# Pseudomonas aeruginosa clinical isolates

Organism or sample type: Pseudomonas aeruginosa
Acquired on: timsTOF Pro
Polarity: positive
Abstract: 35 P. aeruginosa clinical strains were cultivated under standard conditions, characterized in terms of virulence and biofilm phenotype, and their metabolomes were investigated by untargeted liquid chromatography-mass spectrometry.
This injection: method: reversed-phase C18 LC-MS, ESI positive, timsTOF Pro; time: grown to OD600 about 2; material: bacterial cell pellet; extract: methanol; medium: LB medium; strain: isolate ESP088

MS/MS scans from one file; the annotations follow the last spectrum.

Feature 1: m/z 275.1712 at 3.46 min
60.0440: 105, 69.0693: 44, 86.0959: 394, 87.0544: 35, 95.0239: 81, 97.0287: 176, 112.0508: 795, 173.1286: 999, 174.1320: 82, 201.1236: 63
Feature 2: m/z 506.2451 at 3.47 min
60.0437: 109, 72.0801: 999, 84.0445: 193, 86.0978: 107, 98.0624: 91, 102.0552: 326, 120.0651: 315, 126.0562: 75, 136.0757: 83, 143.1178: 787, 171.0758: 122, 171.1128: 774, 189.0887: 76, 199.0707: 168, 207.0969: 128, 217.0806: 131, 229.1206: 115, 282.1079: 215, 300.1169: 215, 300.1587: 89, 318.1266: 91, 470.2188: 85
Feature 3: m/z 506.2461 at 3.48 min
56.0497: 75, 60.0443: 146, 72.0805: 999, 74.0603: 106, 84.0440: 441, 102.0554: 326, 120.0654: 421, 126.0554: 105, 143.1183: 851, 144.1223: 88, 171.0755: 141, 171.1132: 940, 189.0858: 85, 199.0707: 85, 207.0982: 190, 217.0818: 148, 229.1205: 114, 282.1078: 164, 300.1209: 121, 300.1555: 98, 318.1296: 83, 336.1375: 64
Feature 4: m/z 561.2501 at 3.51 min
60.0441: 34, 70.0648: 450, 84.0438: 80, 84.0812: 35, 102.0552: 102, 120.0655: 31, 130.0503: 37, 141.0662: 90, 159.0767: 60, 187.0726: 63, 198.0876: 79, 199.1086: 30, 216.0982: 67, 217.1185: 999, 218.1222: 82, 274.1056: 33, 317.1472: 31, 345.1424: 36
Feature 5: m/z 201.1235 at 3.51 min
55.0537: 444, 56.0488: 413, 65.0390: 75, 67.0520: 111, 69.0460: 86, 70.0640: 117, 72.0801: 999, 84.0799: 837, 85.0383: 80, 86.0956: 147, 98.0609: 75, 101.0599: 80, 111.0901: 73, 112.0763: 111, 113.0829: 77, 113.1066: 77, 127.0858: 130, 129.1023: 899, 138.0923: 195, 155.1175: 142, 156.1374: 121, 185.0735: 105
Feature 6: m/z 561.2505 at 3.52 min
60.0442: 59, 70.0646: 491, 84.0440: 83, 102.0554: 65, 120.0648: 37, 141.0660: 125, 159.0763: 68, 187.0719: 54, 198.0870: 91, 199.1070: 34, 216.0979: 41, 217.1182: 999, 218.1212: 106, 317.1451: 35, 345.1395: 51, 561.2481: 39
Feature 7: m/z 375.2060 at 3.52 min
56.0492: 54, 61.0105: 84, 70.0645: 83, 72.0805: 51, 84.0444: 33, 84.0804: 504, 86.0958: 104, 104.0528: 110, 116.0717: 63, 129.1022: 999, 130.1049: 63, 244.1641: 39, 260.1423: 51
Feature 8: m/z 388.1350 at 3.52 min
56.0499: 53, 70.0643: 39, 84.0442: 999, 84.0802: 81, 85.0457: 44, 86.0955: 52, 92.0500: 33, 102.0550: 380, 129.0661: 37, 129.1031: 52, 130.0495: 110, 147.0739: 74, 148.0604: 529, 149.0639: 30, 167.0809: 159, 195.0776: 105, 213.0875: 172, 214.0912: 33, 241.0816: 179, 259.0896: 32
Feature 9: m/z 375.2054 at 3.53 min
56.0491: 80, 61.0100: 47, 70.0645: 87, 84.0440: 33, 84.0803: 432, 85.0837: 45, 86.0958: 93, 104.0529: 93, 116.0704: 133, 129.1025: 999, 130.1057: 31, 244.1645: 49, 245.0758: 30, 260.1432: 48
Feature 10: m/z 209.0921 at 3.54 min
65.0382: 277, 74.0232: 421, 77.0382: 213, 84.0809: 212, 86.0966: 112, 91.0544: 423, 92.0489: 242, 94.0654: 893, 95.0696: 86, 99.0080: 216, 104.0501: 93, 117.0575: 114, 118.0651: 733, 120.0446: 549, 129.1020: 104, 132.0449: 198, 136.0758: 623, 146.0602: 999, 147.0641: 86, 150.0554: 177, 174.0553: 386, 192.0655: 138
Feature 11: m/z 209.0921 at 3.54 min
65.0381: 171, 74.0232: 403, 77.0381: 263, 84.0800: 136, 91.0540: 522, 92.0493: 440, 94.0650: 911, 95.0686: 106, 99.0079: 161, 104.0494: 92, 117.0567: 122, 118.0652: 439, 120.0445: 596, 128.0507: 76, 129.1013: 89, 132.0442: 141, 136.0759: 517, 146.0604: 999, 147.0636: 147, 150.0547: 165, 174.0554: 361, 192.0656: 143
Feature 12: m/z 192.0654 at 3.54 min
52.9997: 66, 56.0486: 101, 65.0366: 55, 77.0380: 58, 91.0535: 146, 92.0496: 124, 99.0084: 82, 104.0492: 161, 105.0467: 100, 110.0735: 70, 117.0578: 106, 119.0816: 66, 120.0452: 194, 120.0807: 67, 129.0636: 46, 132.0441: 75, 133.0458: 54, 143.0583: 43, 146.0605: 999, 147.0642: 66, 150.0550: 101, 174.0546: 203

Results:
1 (275.1712): Likely formula C11H22N4O4 ([M+H]+, ion C11H23N4O4+). Confidence 0.99.
Peak formulas, by exact mass: m/z 201.1236 C9H17N2O3+ loss of C2H6N2O | m/z 173.1286 C8H17N2O2+ | m/z 112.0508 C4H6N3O+ | m/z 97.0287 C5H5O2+ | m/z 95.0239 C4H3N2O+ | m/z 86.0959 C5H12N+ | m/z 69.0693 C5H9+ | m/z 60.0440 C2H6NO+
Chance of each structure for C11H22N4O4 [M+H]+: CC(C)CC(NC(=O)C(N)CO)C(=O)NCC(N)=O (16%) | CCC(C)C(NC(=O)C(N)CO)C(=O)NCC(N)=O (in silico) (16%) | something else (68%)
2 (506.2451): Likely formula C20H35N5O10 ([M+H]+, ion C20H36N5O10+).
Peak formulas, by exact mass: m/z 318.1266 C7H20N5O9+ | m/z 300.1587 C18H22NO3+ | m/z 282.1079 C12H16N3O5+ | m/z 229.1206 C13H15N3O+• | m/z 217.0806 C6H11N5O4+• | m/z 207.0969 C7H15N2O5+ | m/z 199.0707 C8H11N2O4+ | m/z 171.1128 C8H15N2O2+ | m/z 171.0758 C7H11N2O3+ | m/z 143.1178 C7H15N2O+ | m/z 136.0757 C8H10NO+ | m/z 120.0651 C4H10NO3+ | m/z 102.0552 C4H8NO2+ | m/z 84.0445 C4H6NO+ | m/z 72.0801 C4H10N+ | m/z 60.0437 C2H6NO+
Chance of each structure for C20H35N5O10 [M+H]+: CC(N)C(=O)NC(C(=O)NC(CCC(=O)O)C(=O)NC(CO)C(=O)NC(C(=O)O)C(C)O)C(C)C (in silico) (14%) | something else (86%)
3 (506.2461): Likely formula C20H35N5O10 ([M+H]+, ion C20H36N5O10+). Confidence 0.98.
Peak formulas, by exact mass: m/z 336.1375 C7H22N5O10+ | m/z 318.1296 C12H20N3O7+ | m/z 300.1555 C13H22N3O5+ | m/z 300.1209 C14H20O7+• | m/z 282.1078 C12H16N3O5+ | m/z 229.1205 C13H15N3O+• | m/z 217.0818 C8H13N2O5+ | m/z 207.0982 C7H15N2O5+ | m/z 199.0707 C8H11N2O4+ | m/z 171.1132 C8H15N2O2+ | m/z 171.0755 C5H9N5O2+• | m/z 143.1183 C7H15N2O+ | m/z 126.0554 C6H8NO2+ | m/z 120.0654 C4H10NO3+ | m/z 102.0554 C4H8NO2+ | m/z 84.0440 C4H6NO+ | m/z 74.0603 C3H8NO+ | m/z 72.0805 C4H10N+ | m/z 60.0443 C2H6NO+ | m/z 56.0497 C3H6N+
Chance of each structure for C20H35N5O10 [M+H]+: CC(N)C(=O)NC(C(=O)NC(CCC(=O)O)C(=O)NC(CO)C(=O)NC(C(=O)O)C(C)O)C(C)C (in silico) (14%) | something else (86%)
4 (561.2501): Likely formula C22H36N6O11 ([M+H]+, ion C22H37N6O11+). Confidence 0.98.
Peak formulas, by exact mass: m/z 217.1185 C9H17N2O4+ | m/z 216.0982 C8H14N3O4+ | m/z 198.0876 C8H12N3O3+ | m/z 187.0726 C8H7N6+ | m/z 159.0767 C6H11N2O3+ | m/z 141.0662 C6H9N2O2+ | m/z 102.0552 C4H8NO2+ | m/z 84.0438 C4H6NO+ | m/z 70.0648 C4H8N+
5 (201.1235): The ion is C9H17N2O3+.
Peak formulas, by exact mass: m/z 155.1175 C8H15N2O+ loss of CH2O2 | m/z 138.0923 C8H12NO+ loss of CH5NO2 | m/z 129.1023 C6H13N2O+ loss of C3H4O2 | m/z 127.0858 C6H11N2O+ loss of C3H6O2 | m/z 113.1066 C6H13N2+ loss of C3H4O3 | m/z 112.0763 C6H10NO+ loss of C3H7NO2 | m/z 101.0599 C5H9O2+ | m/z 98.0609 C5H8NO+ | m/z 86.0956 C5H12N+ | m/z 84.0799 C5H10N+ | m/z 72.0801 C4H10N+ | m/z 65.0390 C5H5+ | m/z 56.0488 C3H6N+ | m/z 55.0537 C4H7+
6 (561.2505): Likely formula C22H36N6O11 ([M+H]+, ion C22H37N6O11+).
Peak formulas, by exact mass: m/z 561.2481 C22H37N6O11+ (precursor) | m/z 217.1182 C9H17N2O4+ | m/z 216.0979 C8H14N3O4+ | m/z 198.0870 C8H12N3O3+ | m/z 159.0763 C6H11N2O3+ | m/z 141.0660 C6H9N2O2+ | m/z 102.0554 C4H8NO2+ | m/z 84.0440 C4H6NO+ | m/z 70.0646 C4H8N+ | m/z 60.0442 C2H6NO+
7 (375.2060): Likely formula C16H30N4O4S ([M+H]+, ion C16H31N4O4S+).
Peak formulas, by exact mass: m/z 260.1423 C11H22N3O2S+ | m/z 129.1022 C6H13N2O+ | m/z 104.0528 C4H10NS+ | m/z 86.0958 C5H12N+ | m/z 84.0804 C5H10N+ | m/z 72.0805 C4H10N+ | m/z 70.0645 C4H8N+ | m/z 61.0105 C2H5S+ | m/z 56.0492 C3H6N+
Chance of each structure for C16H30N4O4S [M+H]+: Met-Lys-Pro, CSCCC(N)C(=O)NC(CCCCN)C(=O)N1CCCC1C(=O)O (47%) | Lys-Met-Pro, CSCCC(NC(=O)C(N)CCCCN)C(=O)N1CCCC1C(=O)O (4%) | something else (49%)
8 (388.1350): Likely formula C15H21N3O9 ([M+H]+, ion C15H22N3O9+). Confidence 0.90.
Peak formulas, by exact mass: m/z 241.0816 C10H13N2O5+ | m/z 213.0875 C9H13N2O4+ | m/z 167.0809 C8H11N2O2+ | m/z 148.0604 C5H10NO4+ | m/z 130.0495 C5H8NO3+ | m/z 129.1031 C6H13N2O+ | m/z 102.0550 C4H8NO2+ | m/z 86.0955 C5H12N+ | m/z 84.0802 C5H10N+ | m/z 84.0442 C4H6NO+ | m/z 56.0499 C3H6N+
Chance of each structure: O=C(O)CCC(NC(=O)C(CCC(=O)O)NC(=O)C1CCC(=O)N1)C(=O)O as [M+H]+ (in silico) (15%) | H-Glu-Glu-Glu-OH, NC(CCC(=O)O)C(=O)NC(CCC(=O)O)C(=O)NC(CCC(=O)O)C(=O)O as [M+H-H2O]+ (11%) | something else (74%)
9 (375.2054): Likely formula C16H30N4O4S ([M+H]+, ion C16H31N4O4S+). Likely class: Carboxylic acids and derivatives. Confidence 0.96.
Peak formulas, by exact mass: m/z 260.1432 C11H22N3O2S+ | m/z 244.1645 C11H22N3O3+ | m/z 129.1025 C6H13N2O+ | m/z 116.0704 C5H10NO2+ | m/z 104.0529 C4H10NS+ | m/z 86.0958 C5H12N+ | m/z 84.0803 C5H10N+ | m/z 70.0645 C4H8N+ | m/z 61.0100 C2H5S+ | m/z 56.0491 C3H6N+
Chance of each structure for C16H30N4O4S [M+H]+: Met-Lys-Pro, CSCCC(N)C(=O)NC(CCCCN)C(=O)N1CCCC1C(=O)O (47%) | Lys-Met-Pro, CSCCC(NC(=O)C(N)CCCCN)C(=O)N1CCCC1C(=O)O (4%) | something else (49%)
10 (209.0921): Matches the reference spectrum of Kynurenine. Formula C10H12N2O3, ion [M+H]+, structure Nc1ccccc1C(=O)CC(N)C(=O)O.
Peak formulas, by exact mass: m/z 192.0655 C10H10NO3+ loss of NH3 | m/z 174.0553 C10H8NO2+ loss of H2O + NH3 | m/z 150.0554 C8H8NO2+ loss of C2H5NO | m/z 146.0602 C9H8NO+ loss of CH5NO2 | m/z 136.0758 C8H10NO+ from *CC(=O)c1ccccc1N | m/z 132.0449 C8H6NO+ loss of C2H7NO2 | m/z 120.0446 C7H6NO+ from *C(=O)c1ccccc1N | m/z 118.0651 C8H8N+ loss of C2H5NO3 | m/z 117.0575 C8H7N+• | m/z 104.0501 C7H6N+ | m/z 99.0080 C4H3O3+ | m/z 94.0654 C6H8N+ from *c1ccccc1N | m/z 92.0489 C6H6N+ from *c1ccccc1N | m/z 91.0544 C7H7+ | m/z 77.0382 C6H5+ phenyl | m/z 74.0232 C2H4NO2+ | m/z 65.0382 C5H5+
11 (209.0921): Putatively Kynurenine (C10H12N2O3, [M+H]+): O=C(CC(N)C(=O)O)c1ccccc1N Regioisomers cannot be ruled out by MS2.
Peak formulas, by exact mass: m/z 192.0656 C10H10NO3+ loss of NH3 | m/z 174.0554 C10H8NO2+ loss of H2O + NH3 | m/z 150.0547 C8H8NO2+ loss of C2H5NO | m/z 146.0604 C9H8NO+ loss of CH5NO2 | m/z 136.0759 C8H10NO+ from *CC(=O)c1ccccc1N | m/z 132.0442 C8H6NO+ loss of C2H7NO2 | m/z 120.0445 C7H6NO+ from *C(=O)c1ccccc1N | m/z 118.0652 C8H8N+ loss of C2H5NO3 | m/z 117.0567 C8H7N+• | m/z 104.0494 C7H6N+ | m/z 99.0079 C4H3O3+ | m/z 94.0650 C6H8N+ from *c1ccccc1N | m/z 92.0493 C6H6N+ from *c1ccccc1N | m/z 91.0540 C7H7+ | m/z 77.0381 C6H5+ phenyl | m/z 74.0232 C2H4NO2+
12 (192.0654): Likely formula C10H9NO3 ([M+H]+, ion C10H10NO3+).
Peak formulas, by exact mass: m/z 174.0546 C10H8NO2+ loss of H2O | m/z 150.0550 C8H8NO2+ loss of C2H2O | m/z 146.0605 C9H8NO+ loss of CH2O2 | m/z 132.0441 C8H6NO+ loss of C2H4O2 | m/z 120.0807 C8H10N+ loss of C2O3 | m/z 120.0452 C7H6NO+ loss of C3H4O2 | m/z 117.0578 C8H7N+• | m/z 104.0492 C7H6N+ loss of C3H4O3 | m/z 99.0084 C4H3O3+ loss of C6H7N | m/z 92.0496 C6H6N+ | m/z 91.0535 C7H7+ | m/z 77.0380 C6H5+ | m/z 56.0486 C3H6N+
Chance of each structure for C10H9NO3 [M+H]+: 4-(4-aminophenyl)-4-oxobut-2-enoic acid, Nc1ccc(C(=O)C=CC(=O)O)cc1 (4%) | 4-anilino-4-oxobut-2-enoic acid, O=C(O)C=CC(=O)Nc1ccccc1 (4%) | Kynurenine Yellow, O=C1CC(C(=O)O)Nc2ccccc21 (4%) | something else (88%)
